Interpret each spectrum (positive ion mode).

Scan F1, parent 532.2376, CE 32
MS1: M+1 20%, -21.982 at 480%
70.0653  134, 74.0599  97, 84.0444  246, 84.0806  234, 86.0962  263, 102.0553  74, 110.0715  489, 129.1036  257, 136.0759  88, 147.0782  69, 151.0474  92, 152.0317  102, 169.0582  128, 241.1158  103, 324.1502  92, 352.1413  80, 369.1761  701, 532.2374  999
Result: Likely formula C23H35N5O8 ([M+Na]+, ion C23H35N5NaO8+). Another ion of the same compound would help confirm this. Retention 6.4 min.
Peak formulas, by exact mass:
- 532.2374 = C23H35N5NaO8+ (precursor)
- 324.1502 = C8H23N5NaO7+
- 241.1158 = C9H18N2NaO4+
- 169.0582 = C5H10N2NaO3+
- 152.0317 = C5H7NNaO3+
- 151.0474 = C5H8N2NaO2+
- 147.0782 = C8H12NaO+
- 136.0759 = C8H10NO+
- 110.0715 = C5H8N3+
- 102.0553 = C4H8NO2+
- 86.0962 = C5H12N+
- 84.0806 = C5H10N+
- 84.0444 = C4H6NO+
- 74.0599 = C3H8NO+
- 70.0653 = C4H8N+

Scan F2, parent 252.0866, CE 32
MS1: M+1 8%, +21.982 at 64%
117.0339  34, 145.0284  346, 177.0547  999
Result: The ion is C12H14NO5+. Retention 6.4 min.
Peak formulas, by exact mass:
- 177.0547 = C10H9O3+ (C2H5NO2 lost)
- 145.0284 = C9H5O2+ (C3H9NO3 lost)

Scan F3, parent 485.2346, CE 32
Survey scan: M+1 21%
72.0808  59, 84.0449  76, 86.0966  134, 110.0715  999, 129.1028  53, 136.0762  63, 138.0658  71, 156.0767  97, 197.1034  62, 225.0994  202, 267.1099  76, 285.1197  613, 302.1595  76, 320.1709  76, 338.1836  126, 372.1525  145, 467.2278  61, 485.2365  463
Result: Likely formula C20H32N6O8 ([M+H]+, ion C20H33N6O8+). Likely class: Polypeptides. Retention 6.4 min.
Peak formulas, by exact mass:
- 485.2365 = C20H33N6O8+ (precursor)
- 372.1525 = C14H22N5O7+ (C6H11NO lost)
- 302.1595 = C14H24NO6+ (C6H9N5O2 lost)
- 285.1197 = C11H17N4O5+
- 267.1099 = C11H15N4O4+
- 197.1034 = C8H13N4O2+
- 156.0767 = C6H10N3O2+
- 138.0658 = C6H8N3O+
- 136.0762 = C8H10NO+
- 129.1028 = C6H13N2O+
- 110.0715 = C5H8N3+
- 86.0966 = C5H12N+
- 84.0449 = C4H6NO+
- 72.0808 = C4H10N+
Structure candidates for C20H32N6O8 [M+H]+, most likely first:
- CCC(C)C(N)C(=O)NC(CO)C(=O)NC(Cc1cnc[nH]1)C(=O)NC(CCC(=O)O)C(=O)O (in silico) 7%
- CC(C)CC(N)C(=O)NC(CO)C(=O)NC(Cc1cnc[nH]1)C(=O)NC(CCC(=O)O)C(=O)O (in silico) 3%
- not listed 90%

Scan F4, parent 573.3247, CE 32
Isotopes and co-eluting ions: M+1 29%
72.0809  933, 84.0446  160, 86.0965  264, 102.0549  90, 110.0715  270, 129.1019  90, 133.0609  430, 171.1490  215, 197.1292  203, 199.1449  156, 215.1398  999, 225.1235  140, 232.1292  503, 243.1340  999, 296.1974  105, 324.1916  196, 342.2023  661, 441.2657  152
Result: Likely formula C25H44N6O9 ([M+H]+, ion C25H45N6O9+). Retention 6.4 min.
Peak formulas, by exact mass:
- 441.2657 = C16H37N6O8+ (C9H8O lost)
- 342.2023 = C16H28N3O5+
- 324.1916 = C16H26N3O4+
- 296.1974 = C15H26N3O3+
- 243.1340 = C11H19N2O4+
- 232.1292 = C9H18N3O4+
- 225.1235 = C11H17N2O3+
- 215.1398 = C10H19N2O3+
- 199.1449 = C10H19N2O2+
- 197.1292 = C10H17N2O2+
- 171.1490 = C9H19N2O+
- 133.0609 = C4H9N2O3+
- 129.1019 = C6H13N2O+
- 110.0715 = C5H8N3+
- 102.0549 = C4H8NO2+
- 86.0965 = C5H12N+
- 84.0446 = C4H6NO+
- 72.0809 = C4H10N+
Structure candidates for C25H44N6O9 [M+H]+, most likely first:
- CC(C)CC(NC(=O)C(N)CCC(=O)O)C(=O)NC(C(=O)NC(C(=O)NC(CC(N)=O)C(=O)O)C(C)C)C(C)C (in silico) 15%
- not listed 85%

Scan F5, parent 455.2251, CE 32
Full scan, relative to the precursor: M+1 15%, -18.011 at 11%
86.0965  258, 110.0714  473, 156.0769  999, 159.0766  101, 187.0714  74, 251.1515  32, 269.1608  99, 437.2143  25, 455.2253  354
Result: Likely formula C19H30N6O7 ([M+H]+, ion C19H31N6O7+). Retention 6.4 min.
Peak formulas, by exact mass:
- 455.2253 = C19H31N6O7+ (precursor)
- 269.1608 = C12H21N4O3+ (C7H10N2O4 lost)
- 187.0714 = C7H11N2O4+
- 159.0766 = C6H11N2O3+
- 156.0769 = C6H10N3O2+
- 110.0714 = C5H8N3+
- 86.0965 = C5H12N+
Structure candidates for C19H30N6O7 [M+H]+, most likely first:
- CCC(C)C(NC(=O)CNC(=O)C(N)CCC(=O)O)C(=O)NC(Cc1cnc[nH]1)C(=O)O (in silico) 12%
- CC(C)CC(NC(=O)CNC(=O)C(N)CCC(=O)O)C(=O)NC(Cc1cnc[nH]1)C(=O)O (in silico) 4%
- not listed 84%

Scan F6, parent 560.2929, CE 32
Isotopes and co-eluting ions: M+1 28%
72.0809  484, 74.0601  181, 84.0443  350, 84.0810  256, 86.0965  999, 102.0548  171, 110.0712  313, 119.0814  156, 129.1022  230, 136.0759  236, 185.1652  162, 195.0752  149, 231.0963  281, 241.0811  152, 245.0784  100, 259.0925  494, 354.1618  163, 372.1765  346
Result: Likely formula C24H41N5O10 ([M+H]+, ion C24H42N5O10+). Retention 6.5 min.
Peak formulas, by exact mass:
- 372.1765 = C16H26N3O7+ (C8H16N2O3 lost)
- 354.1618 = C11H24N5O8+
- 259.0925 = C10H15N2O6+
- 241.0811 = C8H11N5O4+•
- 231.0963 = C7H13N5O4+•
- 195.0752 = C7H9N5O2+•
- 185.1652 = C10H21N2O+
- 136.0759 = C8H10NO+
- 129.1022 = C6H13N2O+
- 119.0814 = C4H11N2O2+
- 110.0712 = C5H8N3+
- 102.0548 = C4H8NO2+
- 86.0965 = C5H12N+
- 84.0810 = C5H10N+
- 84.0443 = C4H6NO+
- 74.0601 = C3H8NO+
- 72.0809 = C4H10N+

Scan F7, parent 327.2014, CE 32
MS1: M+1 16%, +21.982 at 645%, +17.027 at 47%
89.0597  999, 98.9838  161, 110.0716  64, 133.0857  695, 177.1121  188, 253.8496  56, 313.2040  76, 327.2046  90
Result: heptaethylene glycol, OCCOCCOCCOCCOCCOCCOCCO; C14H30O8, [M+H]+. No standard was run. Likely class: Organooxygen compounds. Retention 6.5 min.
Peak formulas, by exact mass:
- 327.2046 = C14H31O8+ (precursor)
- 177.1121 = C8H17O4+ (C6H14O4 lost)
- 133.0857 = C6H13O3+ (C8H18O5 lost)
- 89.0597 = C4H9O2+
Structure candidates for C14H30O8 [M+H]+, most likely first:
- heptaethylene glycol, OCCOCCOCCOCCOCCOCCOCCO 96%
- not listed 4%

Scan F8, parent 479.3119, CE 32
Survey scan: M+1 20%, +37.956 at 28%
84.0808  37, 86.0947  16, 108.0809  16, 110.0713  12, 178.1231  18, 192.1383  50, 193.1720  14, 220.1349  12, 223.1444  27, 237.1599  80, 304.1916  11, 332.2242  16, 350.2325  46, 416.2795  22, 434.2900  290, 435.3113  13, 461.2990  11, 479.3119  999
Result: The ion is C26H43N2O6+. Likely class: Carboxylic acids and derivatives. Retention 6.5 min.
Peak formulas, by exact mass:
- 479.3119 = C26H43N2O6+ (precursor)
- 434.2900 = C25H40NO5+ (CH3NO lost)
- 416.2795 = C25H38NO4+ (CH5NO2 lost)
- 350.2325 = C20H32NO4+ (C6H11NO2 lost)
- 237.1599 = C13H21N2O2+
- 223.1444 = C12H19N2O2+
- 192.1383 = C12H18NO+
- 178.1231 = C11H16NO+
- 108.0809 = C7H10N+
- 84.0808 = C5H10N+

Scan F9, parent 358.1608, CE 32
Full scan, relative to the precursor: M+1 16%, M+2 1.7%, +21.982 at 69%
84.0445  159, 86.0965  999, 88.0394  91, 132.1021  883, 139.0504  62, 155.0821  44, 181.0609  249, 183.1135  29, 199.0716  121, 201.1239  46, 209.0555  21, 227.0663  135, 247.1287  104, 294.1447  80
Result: Likely formula C15H23N3O7 ([M+H]+, ion C15H24N3O7+). Retention 6.5 min.
Peak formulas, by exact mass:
- 294.1447 = C14H20N3O4+ (CH2O2 + H2O lost)
- 247.1287 = C10H19N2O5+ (C5H5NO2 lost)
- 227.0663 = C9H11N2O5+ (C6H13NO2 lost)
- 201.1239 = C9H17N2O3+ (C6H7NO4 lost)
- 199.0716 = C8H11N2O4+ (C7H13NO3 lost)
- 181.0609 = C8H9N2O3+ (C7H15NO4 lost)
- 155.0821 = C7H11N2O2+
- 139.0504 = C6H7N2O2+
- 132.1021 = C6H14NO2+
- 88.0394 = C3H6NO2+
- 86.0965 = C5H12N+
- 84.0445 = C4H6NO+
Structure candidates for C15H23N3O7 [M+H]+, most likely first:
- CCC(C)C(NC(=O)C(CC(=O)O)NC(=O)C1CCC(=O)N1)C(=O)O (in silico) 14%
- not listed 86%

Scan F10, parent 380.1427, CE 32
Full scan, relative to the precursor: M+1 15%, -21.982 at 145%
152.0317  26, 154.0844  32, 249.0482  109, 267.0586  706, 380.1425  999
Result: Likely formula C15H23N3O7 ([M+Na]+, ion C15H23N3NaO7+). Retention 6.5 min.
Peak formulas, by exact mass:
- 380.1425 = C15H23N3NaO7+ (precursor)
- 267.0586 = C9H12N2NaO6+ (C6H11NO lost)
- 249.0482 = C9H10N2NaO5+ (C6H13NO2 lost)
- 154.0844 = C6H13NNaO2+
Structure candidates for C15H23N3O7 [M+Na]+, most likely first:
- CCC(C)C(NC(=O)C(CC(=O)O)NC(=O)C1CCC(=O)N1)C(=O)O (in silico) 10%
- CC(C)CC(NC(=O)C(CC(=O)O)NC(=O)C1CCC(=O)N1)C(=O)O (in silico) 8%
- not listed 82%

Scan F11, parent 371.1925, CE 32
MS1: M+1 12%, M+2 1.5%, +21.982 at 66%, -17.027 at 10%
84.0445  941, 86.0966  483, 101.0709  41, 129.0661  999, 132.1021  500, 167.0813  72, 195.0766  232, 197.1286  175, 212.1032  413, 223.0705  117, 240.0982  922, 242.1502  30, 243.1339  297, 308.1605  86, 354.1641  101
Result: Likely formula C16H26N4O6 ([M+H]+, ion C16H27N4O6+). Retention 6.6 min.
Peak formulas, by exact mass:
- 308.1605 = C15H22N3O4+ (CH5NO2 lost)
- 243.1339 = C11H19N2O4+ (C5H8N2O2 lost)
- 240.0982 = C10H14N3O4+ (C6H13NO2 lost)
- 212.1032 = C9H14N3O3+ (C7H13NO3 lost)
- 197.1286 = C10H17N2O2+ (C6H10N2O4 lost)
- 195.0766 = C9H11N2O3+ (C7H16N2O3 lost)
- 167.0813 = C8H11N2O2+
- 132.1021 = C6H14NO2+
- 129.0661 = C5H9N2O2+
- 101.0709 = C4H9N2O+
- 86.0966 = C5H12N+
- 84.0445 = C4H6NO+
Structure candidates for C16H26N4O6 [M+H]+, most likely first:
- CC(C)CC(NC(=O)C(CCC(N)=O)NC(=O)C1CCC(=O)N1)C(=O)O (in silico) 9%
- CCC(C)C(NC(=O)C(CCC(N)=O)NC(=O)C1CCC(=O)N1)C(=O)O (in silico) 3%
- not listed 88%

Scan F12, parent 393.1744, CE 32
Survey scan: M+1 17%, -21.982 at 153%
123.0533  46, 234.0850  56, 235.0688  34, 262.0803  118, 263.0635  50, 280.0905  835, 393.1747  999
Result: Likely formula C16H26N4O6 ([M+Na]+, ion C16H26N4NaO6+). Retention 6.6 min.
Peak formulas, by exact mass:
- 393.1747 = C16H26N4NaO6+ (precursor)
- 280.0905 = C10H15N3NaO5+ (C6H11NO lost)
- 263.0635 = C10H12N2NaO5+ (C6H14N2O lost)
- 262.0803 = C10H13N3NaO4+ (C6H13NO2 lost)
- 235.0688 = C9H12N2NaO4+ (C7H14N2O2 lost)
- 234.0850 = C9H13N3NaO3+ (C7H13NO3 lost)
- 123.0533 = C4H8N2NaO+
Structure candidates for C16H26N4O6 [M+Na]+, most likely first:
- CCC(C)C(NC(=O)C(CCC(N)=O)NC(=O)C1CCC(=O)N1)C(=O)O (in silico) 7%
- CC(C)CC(NC(=O)C(CCC(N)=O)NC(=O)C1CCC(=O)N1)C(=O)O (in silico) 3%
- not listed 90%

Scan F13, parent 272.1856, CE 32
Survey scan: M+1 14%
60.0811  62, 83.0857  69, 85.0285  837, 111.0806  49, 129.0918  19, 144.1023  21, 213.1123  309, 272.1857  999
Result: CAR 7:1, C14H25NO4, [M+H]+; acylcarnitine by its class-specific fragments. The chain is known only by its carbons and double bonds. Retention 6.6 min.
Peak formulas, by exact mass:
- 272.1857 = C14H26NO4+ (precursor)
- 213.1123 = C11H17O4+ (C3H9N lost)
- 111.0806 = C7H11O+ (C7H15NO3 lost)
- 85.0285 = C4H5O2+ (C10H21NO2 lost)
- 83.0857 = C6H11+ (C8H15NO4 lost)
- 60.0811 = C3H10N+

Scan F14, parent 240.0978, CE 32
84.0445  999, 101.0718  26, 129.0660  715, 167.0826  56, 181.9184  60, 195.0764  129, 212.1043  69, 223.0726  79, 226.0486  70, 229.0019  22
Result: The ion is C10H14N3O4+. Retention 6.6 min.
Peak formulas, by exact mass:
- 195.0764 = C9H11N2O3+ (CH3NO lost)
- 167.0826 = C8H11N2O2+ (C2H3NO2 lost)
- 129.0660 = C5H9N2O2+ (C5H5NO2 lost)
- 84.0445 = C4H6NO+ (C6H8N2O3 lost)

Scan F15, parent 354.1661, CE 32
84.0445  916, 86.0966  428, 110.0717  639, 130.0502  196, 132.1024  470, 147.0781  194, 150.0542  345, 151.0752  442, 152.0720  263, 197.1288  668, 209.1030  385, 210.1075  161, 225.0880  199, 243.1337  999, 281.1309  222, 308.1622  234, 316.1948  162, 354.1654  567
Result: The ion is C16H24N3O6+. Retention 6.6 min.
Peak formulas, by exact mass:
- 354.1654 = C16H24N3O6+ (precursor)
- 243.1337 = C11H19N2O4+ (C5H5NO2 lost)
- 225.0880 = C10H13N2O4+ (C6H11NO2 lost)
- 209.1030 = C8H17O6+ (C8H7N3 lost)
- 197.1288 = C10H17N2O2+ (C6H7NO4 lost)
- 151.0752 = C9H11O2+
- 150.0542 = C8H8NO2+
- 132.1024 = C6H14NO2+
- 130.0502 = C5H8NO3+
- 110.0717 = C5H8N3+
- 86.0966 = C5H12N+
- 84.0445 = C4H6NO+

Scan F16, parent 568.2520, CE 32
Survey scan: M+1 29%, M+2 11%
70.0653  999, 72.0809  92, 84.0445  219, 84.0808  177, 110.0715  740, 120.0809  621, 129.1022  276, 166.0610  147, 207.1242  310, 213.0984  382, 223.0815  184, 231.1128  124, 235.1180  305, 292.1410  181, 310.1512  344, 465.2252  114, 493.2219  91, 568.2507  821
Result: Likely formula C27H33N7O7 ([M+H]+, ion C27H34N7O7+). Retention 6.6 min.
Peak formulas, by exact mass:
- 568.2507 = C27H34N7O7+ (precursor)
- 465.2252 = C24H29N6O4+ (C3H5NO3 lost)
- 310.1512 = C13H20N5O4+
- 292.1410 = C13H18N5O3+
- 235.1180 = C10H19O6+
- 231.1128 = C13H15N2O2+
- 223.0815 = C8H15O7+
- 213.0984 = C8H13N4O3+
- 207.1242 = C10H15N4O+
- 166.0610 = C7H8N3O2+
- 129.1022 = C6H13N2O+
- 120.0809 = C8H10N+
- 110.0715 = C5H8N3+
- 84.0808 = C5H10N+
- 84.0445 = C4H6NO+
- 72.0809 = C4H10N+
- 70.0653 = C4H8N+
Structure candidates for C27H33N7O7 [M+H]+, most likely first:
- O=C(O)CNC(=O)C(Cc1cnc[nH]1)NC(=O)C1CCCN1C(=O)C(Cc1ccccc1)NC(=O)C1CCC(=O)N1 (in silico) 22%
- not listed 78%

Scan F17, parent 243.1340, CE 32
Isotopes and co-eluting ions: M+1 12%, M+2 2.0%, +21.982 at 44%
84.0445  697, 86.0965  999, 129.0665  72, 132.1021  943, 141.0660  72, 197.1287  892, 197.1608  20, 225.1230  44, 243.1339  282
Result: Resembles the [M+H]+ spectrum of Pyroglutamylvaline (CC(C)C(NC(=O)C1CCC(=O)N1)C(=O)O, m/z 229.1183); the precursor differs by +CH2. Ion C11H19N2O4+, neutral C11H18N2O4. Probably one more CH2 (methylated form or homolog); the site is not known. Treat the relationship as a lead only. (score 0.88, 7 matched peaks) Co-elutes with F11, which gives this ion as a fragment: possibly formed in the source. Retention 6.6 min.
Peak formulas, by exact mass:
- 243.1339 = C11H19N2O4+ (precursor)
- 225.1230 = C11H17N2O3+ (H2O lost)
- 197.1287 = C10H17N2O2+ (CH2O2 lost)
- 132.1021 = C6H14NO2+ (C5H5NO2 lost)
- 129.0665 = C5H9N2O2+ (C6H10O2 lost)
- 86.0965 = C5H12N+ (C6H7NO4 lost)
- 84.0445 = C4H6NO+ (C7H13NO3 lost)

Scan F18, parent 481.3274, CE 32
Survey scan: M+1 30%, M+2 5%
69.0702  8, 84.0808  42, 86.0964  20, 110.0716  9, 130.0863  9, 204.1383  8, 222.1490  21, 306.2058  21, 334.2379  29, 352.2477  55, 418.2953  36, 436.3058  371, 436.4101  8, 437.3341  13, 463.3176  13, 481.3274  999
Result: Ion formula probably C26H45N2O6+. Retention 6.7 min.
Peak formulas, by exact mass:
- 481.3274 = C26H45N2O6+ (precursor)
- 436.3058 = C25H42NO5+ (CH3NO lost)
- 418.2953 = C25H40NO4+ (CH5NO2 lost)
- 352.2477 = C20H34NO4+ (C6H11NO2 lost)
- 334.2379 = C20H32NO3+ (C6H13NO3 lost)
- 306.2058 = C18H28NO3+ (C8H17NO3 lost)
- 222.1490 = C13H20NO2+
- 86.0964 = C5H12N+
- 84.0808 = C5H10N+

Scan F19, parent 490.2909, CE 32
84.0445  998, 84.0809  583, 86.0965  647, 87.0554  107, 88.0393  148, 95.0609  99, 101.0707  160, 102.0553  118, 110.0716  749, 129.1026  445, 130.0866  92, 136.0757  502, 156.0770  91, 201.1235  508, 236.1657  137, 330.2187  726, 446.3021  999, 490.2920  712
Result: The ion is C26H40N3O6+. May be an in-source fragment. Retention 6.8 min.
Peak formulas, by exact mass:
- 490.2920 = C26H40N3O6+ (precursor)
- 446.3021 = C25H40N3O4+ (CO2 lost)
- 330.2187 = C19H28N3O2+ (C7H12O4 lost)
- 236.1657 = C14H22NO2+
- 201.1235 = C9H17N2O3+
- 156.0770 = C6H10N3O2+
- 136.0757 = C8H10NO+
- 130.0866 = C6H12NO2+
- 129.1026 = C6H13N2O+
- 110.0716 = C5H8N3+
- 102.0553 = C4H8NO2+
- 101.0707 = C4H9N2O+
- 95.0609 = C5H7N2+
- 88.0393 = C3H6NO2+
- 87.0554 = C3H7N2O+
- 86.0965 = C5H12N+
- 84.0809 = C5H10N+
- 84.0445 = C4H6NO+

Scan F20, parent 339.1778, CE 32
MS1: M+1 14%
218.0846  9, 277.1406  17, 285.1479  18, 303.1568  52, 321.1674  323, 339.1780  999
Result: The ion is C16H28NaO6+. Retention 6.8 min.
Peak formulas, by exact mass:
- 339.1780 = C16H28NaO6+ (precursor)
- 321.1674 = C16H26NaO5+ (H2O lost)
- 277.1406 = C14H22NaO4+ (C2H6O2 lost)
Structure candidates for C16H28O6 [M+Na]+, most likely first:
- CC(O)CCCC(O)C=CC1C(O)CC(O)C1CCC(=O)O 20%
- 2,3,4,5-tetranor-thromboxane B1, CCCCCC(O)C=CC1OC(O)CC(O)C1CCC(=O)O 9%
- not listed 71%

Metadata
Species: Homo sapiens
Acquired on: Thermo Q Exactive HF-X Orbitrap
Sample: clinical group: normal semen quality; material: seminal plasma; birth outcome: Live birth; chromatography: Reversed phase; Acquity UPLC HSS T3 C18 (100 x 2.1mm, 1.8um); seminal quality: NSQ
Data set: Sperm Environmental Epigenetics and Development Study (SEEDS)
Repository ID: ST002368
